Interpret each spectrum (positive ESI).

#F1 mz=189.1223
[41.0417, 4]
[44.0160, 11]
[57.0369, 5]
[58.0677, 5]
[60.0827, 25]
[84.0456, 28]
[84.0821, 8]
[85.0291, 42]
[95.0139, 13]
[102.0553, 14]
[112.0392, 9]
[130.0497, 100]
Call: Composition C8H17N2O3+; not identified further. (p = 1.00). Elutes at 40 s.
Peak formulas, by exact mass: 84.0456 = C4H6NO+ | 84.0821 = C5H10N+ | 85.0291 = C4H5O2+ | 95.0139 = C5H3O2+ loss of C3H14N2O | 102.0553 = C4H8NO2+ loss of C4H9NO | 112.0392 = C5H6NO2+ loss of C3H11NO | 130.0497 = C5H8NO3+ loss of C3H9N
Possible structures (probability): 0.30 DIBOA tetrahexose, C[N+](C)(C)C(CCC(N)=O)C(=O)[O-] as [M]+ | 0.04 C[N+](C)(C)CC(CC(N)=O)C(=O)O as [M]+ (in silico) | 0.66 not listed

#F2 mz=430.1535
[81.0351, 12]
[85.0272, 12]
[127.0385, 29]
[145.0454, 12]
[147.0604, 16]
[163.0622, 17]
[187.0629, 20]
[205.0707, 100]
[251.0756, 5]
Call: C15H28NO13+; most likely C15H24O13 as [M+NH4]+. No structure assigned. Class: Organooxygen compounds. (p = 0.94). Elutes at 57 s.
Peak formulas, by exact mass: 81.0351 = C5H5O+ | 85.0272 = C4H5O2+ | 127.0385 = C6H7O3+ | 205.0707 = C8H13O6+ | 251.0756 = C9H15O8+

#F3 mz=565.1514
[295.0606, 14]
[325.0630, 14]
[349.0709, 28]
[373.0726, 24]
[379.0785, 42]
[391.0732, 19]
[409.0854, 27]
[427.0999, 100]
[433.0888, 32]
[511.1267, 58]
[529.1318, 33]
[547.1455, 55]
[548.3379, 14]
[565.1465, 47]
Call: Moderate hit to Isoschaftoside, O=c1cc(-c2ccc(O)cc2)oc2c(C3OC(CO)C(O)C(O)C3O)c(O)c(C3OCC(O)C(O)C3O)c(O)c12; C26H28O14 as [M+H]+. The formula is firmer than the structure. Ambiguous: Schaftoside (O=c1cc(-c2ccc(O)cc2)oc2c(C3OCC(O)C(O)C3O)c(O)c(C3OC(CO)C(O)C(O)C3O)c(O)c12) fits too. Class: Phenylpropanoids and polyketides / Flavonoids. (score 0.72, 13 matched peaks). Elutes at 149 s.
Peak formulas, by exact mass: 427.0999 = C22H19O9+ | 433.0888 = C24H17O8+ | 511.1267 = C26H23O11+ loss of 3 H2O | 529.1318 = C26H25O12+ loss of 2 H2O | 547.1455 = C26H27O13+ loss of H2O

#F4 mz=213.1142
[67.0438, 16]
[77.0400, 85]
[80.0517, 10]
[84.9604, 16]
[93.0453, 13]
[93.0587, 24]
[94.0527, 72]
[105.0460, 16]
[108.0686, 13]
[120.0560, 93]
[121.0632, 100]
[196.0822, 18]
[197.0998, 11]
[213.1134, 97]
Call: [M+H]+ of C12H12N4. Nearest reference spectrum Chrysoidine G, Nc1ccc(N=Nc2ccccc2)c(N)c1; the fit is partial, so an isomer is as likely. Elutes at 183 s.
Peak formulas, by exact mass: 77.0400 = C6H5+ | 93.0453 = C5H5N2+ | 105.0460 = C6H5N2+ | 120.0560 = C6H6N3+ loss of C6H7N | 213.1134 = precursor

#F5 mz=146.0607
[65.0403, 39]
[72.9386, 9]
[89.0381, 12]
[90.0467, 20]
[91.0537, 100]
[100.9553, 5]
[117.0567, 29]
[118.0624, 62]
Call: Composition C9H8NO+; not identified further. (p = 1.00). Elutes at 195 s.
Peak formulas, by exact mass: 89.0381 = C7H5+ loss of C2H3NO | 91.0537 = C7H7+ loss of C2HNO

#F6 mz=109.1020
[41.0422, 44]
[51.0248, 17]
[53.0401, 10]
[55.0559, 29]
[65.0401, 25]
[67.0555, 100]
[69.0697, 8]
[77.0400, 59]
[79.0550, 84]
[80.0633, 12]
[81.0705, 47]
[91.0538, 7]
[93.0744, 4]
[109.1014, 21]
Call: Composition C8H13+; not identified further. (p = 0.99). Elutes at 198 s.
Peak formulas, by exact mass: 53.0401 = C4H5+ loss of C4H8 | 65.0401 = C5H5+ loss of C3H8 | 67.0555 = C5H7+ loss of C3H6 | 69.0697 = C5H9+ loss of C3H4 | 79.0550 = C6H7+ loss of C2H6 | 81.0705 = C6H9+ loss of C2H4 | 109.1014 = precursor

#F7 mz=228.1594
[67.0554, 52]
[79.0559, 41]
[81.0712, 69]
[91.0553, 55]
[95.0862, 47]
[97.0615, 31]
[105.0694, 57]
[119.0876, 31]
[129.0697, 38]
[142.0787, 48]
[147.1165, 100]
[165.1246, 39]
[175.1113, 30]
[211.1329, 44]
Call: Composition C12H22NO3+; not identified further. (p = 1.00). Elutes at 201 s.
Peak formulas, by exact mass: 67.0554 = C5H7+ | 81.0712 = C6H9+ | 91.0553 = C7H7+ | 95.0862 = C7H11+ | 105.0694 = C8H9+ | 129.0697 = C10H9+ loss of C2H13NO3 | 147.1165 = C11H15+ loss of CH7NO3 | 175.1113 = C12H15O+ loss of 2 H2O + NH3 | 211.1329 = C12H19O3+ loss of NH3

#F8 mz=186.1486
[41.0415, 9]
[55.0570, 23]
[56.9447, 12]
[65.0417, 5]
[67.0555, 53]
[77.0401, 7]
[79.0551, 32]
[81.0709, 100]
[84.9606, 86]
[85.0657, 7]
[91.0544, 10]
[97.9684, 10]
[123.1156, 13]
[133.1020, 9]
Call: Composition C10H20NO2+; not identified further. (p = 1.00). Elutes at 204 s.
Peak formulas, by exact mass: 67.0555 = C5H7+ | 77.0401 = C6H5+ | 79.0551 = C6H7+ | 81.0709 = C6H9+ | 85.0657 = C5H9O+ | 91.0544 = C7H7+ loss of C3H13NO2 | 123.1156 = C9H15+ loss of CH5NO2 | 133.1020 = C10H13+ loss of 2 H2O + NH3

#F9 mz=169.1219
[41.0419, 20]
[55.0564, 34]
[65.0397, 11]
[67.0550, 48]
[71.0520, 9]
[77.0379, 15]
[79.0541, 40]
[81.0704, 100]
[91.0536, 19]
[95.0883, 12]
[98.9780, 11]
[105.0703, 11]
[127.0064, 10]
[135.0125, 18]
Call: Composition C10H17O2+; not identified further. (p = 1.00). Elutes at 209 s.
Peak formulas, by exact mass: 65.0397 = C5H5+ | 67.0550 = C5H7+ | 77.0379 = C6H5+ loss of C4H12O2 | 79.0541 = C6H7+ loss of C4H10O2 | 81.0704 = C6H9+ loss of C4H8O2 | 91.0536 = C7H7+ loss of C3H10O2 | 105.0703 = C8H9+ loss of C2H8O2

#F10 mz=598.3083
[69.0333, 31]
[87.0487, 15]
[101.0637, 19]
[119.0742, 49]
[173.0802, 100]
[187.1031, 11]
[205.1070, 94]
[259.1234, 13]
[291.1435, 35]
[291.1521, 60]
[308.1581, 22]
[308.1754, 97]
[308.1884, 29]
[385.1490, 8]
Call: C26H48NO14+; most likely C13H22O7 as [2M+NH4]+. No structure assigned. Another ion of the same compound would help confirm this. (p = 0.92). Elutes at 222 s.
Peak formulas, by exact mass: 69.0333 = C4H5O+ | 173.0802 = C8H13O4+ | 205.1070 = C9H17O5+ | 291.1435 = C13H23O7+ | 308.1884 = C17H26NO4+

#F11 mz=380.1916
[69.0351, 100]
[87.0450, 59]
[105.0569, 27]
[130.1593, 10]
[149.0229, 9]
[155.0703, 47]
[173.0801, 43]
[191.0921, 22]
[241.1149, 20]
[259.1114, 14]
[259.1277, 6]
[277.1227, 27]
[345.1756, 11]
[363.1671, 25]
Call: Composition C16H30NO9+; not identified further. Class: Carboxylic acids and derivatives. (p = 1.00). Elutes at 226 s.
Peak formulas, by exact mass: 69.0351 = C4H5O+ | 87.0450 = C4H7O2+ | 149.0229 = C8H5O3+ | 155.0703 = C8H11O3+ | 173.0801 = C8H13O4+ | 191.0921 = C8H15O5+ | 363.1671 = C16H27O9+ loss of NH3

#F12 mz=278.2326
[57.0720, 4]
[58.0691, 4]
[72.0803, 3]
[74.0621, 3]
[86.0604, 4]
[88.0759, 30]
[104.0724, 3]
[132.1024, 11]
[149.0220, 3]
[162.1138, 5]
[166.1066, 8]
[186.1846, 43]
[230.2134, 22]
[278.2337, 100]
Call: C14H32NO4+; most likely C14H31NO4 as [M+H]+. No structure assigned. Class: Organonitrogen compounds. (p = 0.90). Elutes at 237 s.
Peak formulas, by exact mass: 72.0803 = C4H10N+ | 86.0604 = C4H8NO+ | 88.0759 = C4H10NO+ | 132.1024 = C6H14NO2+ | 162.1138 = C7H16NO3+ | 166.1066 = C6H16NO4+ | 186.1846 = C11H24NO+ loss of C3H8O3 | 230.2134 = C13H28NO2+ loss of CH4O2 | 278.2337 = precursor
Possible structures for C14H31NO4 [M+H]+ (probability): 0.18 CCCCCCCC[N+]([O-])(CCO)CCOCCO (in silico) | 0.04 3-[2,3-dihydroxypropyl(octyl)amino]propane-1,2-diol, CCCCCCCCN(CC(O)CO)CC(O)CO | 0.78 not listed

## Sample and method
Source given for the study: unidentified soil organisms
Instrument: TripleTOF 5600
Sample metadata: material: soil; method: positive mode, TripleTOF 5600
Project: Nitrogen deposition soil samples
Repository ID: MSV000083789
